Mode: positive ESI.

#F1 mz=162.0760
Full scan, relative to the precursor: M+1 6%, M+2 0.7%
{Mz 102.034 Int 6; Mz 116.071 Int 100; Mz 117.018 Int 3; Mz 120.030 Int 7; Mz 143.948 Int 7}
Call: Composition C6H12NO4+; not identified further. RT 10.5 min. Collision energy 35.
Possible structures for C6H11NO4 [M+H]+ (probability): CC(CC(N)C(=O)O)C(=O)O 25% | none of these 75%
Peak formulas, by exact mass: 116.071 C5H10NO2+ loss of CH2O2 | 120.030 C3H6NO4+ loss of C3H6

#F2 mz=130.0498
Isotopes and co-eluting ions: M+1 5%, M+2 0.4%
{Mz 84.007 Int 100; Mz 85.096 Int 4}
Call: Composition C5H8NO3+; not identified further. RT 10.8 min. Collision energy 35.
Peak formulas, by exact mass: 84.007 C3H2NO2+ loss of C2H6O

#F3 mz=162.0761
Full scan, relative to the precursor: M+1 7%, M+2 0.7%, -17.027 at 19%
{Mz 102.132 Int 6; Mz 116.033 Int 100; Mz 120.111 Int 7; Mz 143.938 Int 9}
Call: Composition C6H12NO4+; not identified further. RT 9.6 min. Collision energy 35.
Peak formulas, by exact mass: 116.033 C4H6NO3+ loss of C2H6O

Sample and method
Species named by the depositors: Cucurbita maxima
Mass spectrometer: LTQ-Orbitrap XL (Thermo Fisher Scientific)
Run details: organism: Cucurbita maxima; tissue: fruit; isolate: KDRI2022_SE67_CM0001; treatment: boiled
Project: LC-MS analysis of boiled squash
